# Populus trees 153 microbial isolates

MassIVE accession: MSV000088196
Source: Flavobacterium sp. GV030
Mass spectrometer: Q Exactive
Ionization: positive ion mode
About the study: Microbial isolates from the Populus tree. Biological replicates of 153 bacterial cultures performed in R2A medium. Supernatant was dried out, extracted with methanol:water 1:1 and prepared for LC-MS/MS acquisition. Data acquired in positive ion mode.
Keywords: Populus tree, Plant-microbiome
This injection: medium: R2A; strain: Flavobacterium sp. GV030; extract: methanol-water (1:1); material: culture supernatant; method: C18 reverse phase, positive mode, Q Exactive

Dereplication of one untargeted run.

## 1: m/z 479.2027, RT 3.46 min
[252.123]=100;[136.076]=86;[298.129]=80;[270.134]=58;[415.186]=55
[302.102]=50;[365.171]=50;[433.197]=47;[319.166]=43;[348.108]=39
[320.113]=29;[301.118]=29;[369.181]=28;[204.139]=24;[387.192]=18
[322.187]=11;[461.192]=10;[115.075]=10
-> Likely formula C23H30N2O9 ([M+H]+, ion C23H31N2O9+). Estimated probability 0.97.
Fragment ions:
  115.075 = C6H11O2+
  136.076 = C8H10NO+
  204.139 = C13H18NO+
  252.123 = C13H18NO4+
  270.134 = C13H20NO5+
  298.129 = C14H20NO6+
  301.118 = C16H17N2O4+
  302.102 = C16H16NO5+
  319.166 = C17H23N2O4+
  320.113 = C16H18NO6+
  348.108 = C17H18NO7+
  365.171 = C18H25N2O6+
  369.181 = C21H25N2O4+
  387.192 = C21H27N2O5+
  415.186 = C22H27N2O6+
  433.197 = C22H29N2O7+
  461.192 = C23H29N2O8+

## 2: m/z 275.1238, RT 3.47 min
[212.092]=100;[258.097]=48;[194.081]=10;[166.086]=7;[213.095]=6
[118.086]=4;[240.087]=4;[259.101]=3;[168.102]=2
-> Likely formula C11H15NO6 ([M+NH4]+, ion C11H19N2O6+). Estimated probability 0.95.
Fragment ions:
  118.086 = C5H12NO2+
  166.086 = C9H12NO2+
  194.081 = C10H12NO3+
  212.092 = C10H14NO4+
  258.097 = C11H16NO6+
Chance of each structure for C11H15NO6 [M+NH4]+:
  CC(C)C(NC(=O)C(O)=CC=CC(=O)O)C(=O)O (in silico) (12%)
  none of these (88%)

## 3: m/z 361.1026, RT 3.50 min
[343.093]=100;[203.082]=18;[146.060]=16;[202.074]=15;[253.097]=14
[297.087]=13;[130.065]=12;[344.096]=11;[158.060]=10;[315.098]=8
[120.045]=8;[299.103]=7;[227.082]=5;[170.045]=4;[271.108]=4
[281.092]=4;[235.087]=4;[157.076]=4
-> Likely formula C17H16N2O7 ([M+H]+, ion C17H17N2O7+). Estimated probability 0.71.
Fragment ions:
  120.045 = C7H6NO+
  130.065 = C9H8N+
  146.060 = C9H8NO+
  158.060 = C10H8NO+
  170.045 = C7H8NO4+
  202.074 = C11H10N2O2+•
  203.082 = C11H11N2O2+
  227.082 = C13H11N2O2+
  253.097 = C15H13N2O2+
  297.087 = C16H13N2O4+
  299.103 = C16H15N2O4+
  315.098 = C16H15N2O5+
  343.093 = C17H15N2O6+

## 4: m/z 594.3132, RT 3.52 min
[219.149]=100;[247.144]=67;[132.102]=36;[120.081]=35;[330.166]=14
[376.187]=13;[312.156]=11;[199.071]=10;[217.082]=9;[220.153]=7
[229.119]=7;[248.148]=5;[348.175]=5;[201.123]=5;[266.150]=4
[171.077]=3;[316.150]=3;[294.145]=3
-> Likely formula C28H43N5O9 ([M+H]+, ion C28H44N5O9+). Estimated probability 1.00.
Fragment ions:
  120.081 = C8H10N+
  132.102 = C6H14NO2+
  199.071 = C8H11N2O4+
  201.123 = C9H17N2O3+
  217.082 = C8H13N2O5+
  219.149 = C13H19N2O+
  229.119 = C10H17N2O4+
  247.144 = C14H19N2O2+
  266.150 = C13H20N3O3+
  312.156 = C14H22N3O5+
  330.166 = C14H24N3O6+
  376.187 = C19H26N3O5+

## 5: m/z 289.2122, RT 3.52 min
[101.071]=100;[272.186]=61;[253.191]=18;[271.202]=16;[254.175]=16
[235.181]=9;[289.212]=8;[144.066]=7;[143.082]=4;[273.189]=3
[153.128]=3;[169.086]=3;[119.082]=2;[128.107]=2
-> Likely formula C14H28N2O4 ([M+H]+, ion C14H29N2O4+). Estimated probability 1.00.
Fragment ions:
  101.071 = C4H9N2O+
  144.066 = C6H10NO3+
  235.181 = C14H23N2O+
  253.191 = C14H25N2O2+
  254.175 = C14H24NO3+
  271.202 = C14H27N2O3+
  272.186 = C14H26NO4+
  289.212 = precursor
Chance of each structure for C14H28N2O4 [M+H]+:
  CCCCCCCC(O)CC(=O)NC(CCN)C(=O)O (in silico) (17%)
  none of these (83%)

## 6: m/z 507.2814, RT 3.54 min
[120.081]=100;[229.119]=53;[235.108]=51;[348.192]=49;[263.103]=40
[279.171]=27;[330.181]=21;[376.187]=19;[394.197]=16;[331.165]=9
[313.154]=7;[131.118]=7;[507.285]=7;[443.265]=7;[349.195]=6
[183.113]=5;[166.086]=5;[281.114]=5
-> Likely formula C25H38N4O7 ([M+H]+, ion C25H39N4O7+). Estimated probability 1.00.
Fragment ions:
  120.081 = C8H10N+
  131.118 = C6H15N2O+
  166.086 = C9H12NO2+
  183.113 = C9H15N2O2+
  229.119 = C10H17N2O4+
  235.108 = C12H15N2O3+
  263.103 = C13H15N2O4+
  279.171 = C15H23N2O3+
  281.114 = C13H17N2O5+
  313.154 = C18H21N2O3+
  330.181 = C18H24N3O3+
  331.165 = C18H23N2O4+
  348.192 = C18H26N3O4+
  376.187 = C19H26N3O5+
  394.197 = C19H28N3O6+
  443.265 = C24H35N4O4+
  507.285 = precursor

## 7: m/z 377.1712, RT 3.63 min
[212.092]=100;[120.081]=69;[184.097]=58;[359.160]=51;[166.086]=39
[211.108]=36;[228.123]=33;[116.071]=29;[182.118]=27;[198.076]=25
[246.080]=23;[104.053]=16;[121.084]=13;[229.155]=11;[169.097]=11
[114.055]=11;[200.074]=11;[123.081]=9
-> Likely formula C19H24N2O6 ([M+H]+, ion C19H25N2O6+). Estimated probability 0.94.
Fragment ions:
  114.055 = C5H8NO2+
  116.071 = C5H10NO2+
  120.081 = C8H10N+
  123.081 = C8H11O+
  166.086 = C9H12NO2+
  169.097 = C8H13N2O2+
  182.118 = C10H16NO2+
  184.097 = C9H14NO3+
  198.076 = C9H12NO4+
  211.108 = C10H15N2O3+
  212.092 = C10H14NO4+
  228.123 = C11H18NO4+
  229.155 = C11H21N2O3+
  246.080 = C16H10N2O+•
  359.160 = C19H23N2O5+

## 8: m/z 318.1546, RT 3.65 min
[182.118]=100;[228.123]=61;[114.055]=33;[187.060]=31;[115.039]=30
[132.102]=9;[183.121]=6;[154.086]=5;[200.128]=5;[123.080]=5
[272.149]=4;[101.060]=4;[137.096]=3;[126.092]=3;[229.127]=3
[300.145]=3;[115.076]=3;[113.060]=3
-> Likely formula C14H23NO7 ([M+H]+, ion C14H24NO7+). Estimated probability 0.98.
Fragment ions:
  114.055 = C5H8NO2+
  115.039 = C5H7O3+
  123.080 = C8H11O+
  132.102 = C6H14NO2+
  154.086 = C8H12NO2+
  182.118 = C10H16NO2+
  187.060 = C8H11O5+
  200.128 = C10H18NO3+
  228.123 = C11H18NO4+
  272.149 = C13H22NO5+

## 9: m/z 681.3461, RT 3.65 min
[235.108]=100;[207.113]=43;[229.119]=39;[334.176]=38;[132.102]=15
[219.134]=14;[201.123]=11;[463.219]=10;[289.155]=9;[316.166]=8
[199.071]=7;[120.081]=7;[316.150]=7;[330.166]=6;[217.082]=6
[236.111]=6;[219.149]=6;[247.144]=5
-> Likely formula C31H48N6O11 ([M+H]+, ion C31H49N6O11+). Estimated probability 1.00.
Fragment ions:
  120.081 = C8H10N+
  132.102 = C6H14NO2+
  199.071 = C8H11N2O4+
  201.123 = C9H17N2O3+
  207.113 = C11H15N2O2+
  217.082 = C8H13N2O5+
  219.134 = C9H19N2O4+
  219.149 = C13H19N2O+
  229.119 = C10H17N2O4+
  235.108 = C12H15N2O3+
  247.144 = C14H19N2O2+
  289.155 = C16H21N2O3+
  316.150 = C13H22N3O6+
  316.166 = C17H22N3O3+
  330.166 = C14H24N3O6+
  334.176 = C17H24N3O4+

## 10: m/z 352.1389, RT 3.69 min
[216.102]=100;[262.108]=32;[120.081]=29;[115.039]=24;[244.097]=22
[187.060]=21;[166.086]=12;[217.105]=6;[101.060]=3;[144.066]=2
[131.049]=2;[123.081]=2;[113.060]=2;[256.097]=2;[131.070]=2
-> Likely formula C17H21NO7 ([M+H]+, ion C17H22NO7+). Estimated probability 0.99.
Fragment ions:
  115.039 = C5H7O3+
  120.081 = C8H10N+
  166.086 = C9H12NO2+
  187.060 = C8H11O5+
  216.102 = C13H14NO2+
  244.097 = C14H14NO3+
  262.108 = C14H16NO4+

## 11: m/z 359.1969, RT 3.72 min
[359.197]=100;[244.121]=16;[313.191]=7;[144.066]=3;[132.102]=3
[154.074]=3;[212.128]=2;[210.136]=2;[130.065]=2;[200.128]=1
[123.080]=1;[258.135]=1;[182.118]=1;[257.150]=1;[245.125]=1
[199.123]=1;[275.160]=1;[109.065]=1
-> Likely formula C20H26N2O4 ([M+H]+, ion C20H27N2O4+). Estimated probability 0.91.
Fragment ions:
  109.065 = C7H9O+
  123.080 = C8H11O+
  130.065 = C9H8N+
  132.102 = C6H14NO2+
  144.066 = C6H10NO3+
  154.074 = C7H10N2O2+•
  182.118 = C10H16NO2+
  199.123 = C13H15N2+
  200.128 = C10H18NO3+
  210.136 = C11H18N2O2+•
  212.128 = C11H18NO3+
  244.121 = C14H16N2O2+•
  257.150 = C12H21N2O4+
  313.191 = C19H25N2O2+
  359.197 = precursor

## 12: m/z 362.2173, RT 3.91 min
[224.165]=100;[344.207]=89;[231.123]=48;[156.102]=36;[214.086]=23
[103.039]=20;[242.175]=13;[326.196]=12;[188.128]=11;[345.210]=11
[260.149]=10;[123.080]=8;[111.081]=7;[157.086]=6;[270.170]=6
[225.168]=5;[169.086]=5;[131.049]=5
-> Likely formula C17H31NO7 ([M+H]+, ion C17H32NO7+). Estimated probability 0.98.
Fragment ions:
  103.039 = C4H7O3+
  111.081 = C7H11O+
  123.080 = C8H11O+
  131.049 = C9H7O+
  156.102 = C8H14NO2+
  157.086 = C8H13O3+
  169.086 = C9H13O3+
  188.128 = C9H18NO3+
  224.165 = C13H22NO2+
  231.123 = C11H19O5+
  242.175 = C13H24NO3+
  260.149 = C12H22NO5+
  270.170 = C14H24NO4+
  326.196 = C17H28NO5+
  344.207 = C17H30NO6+
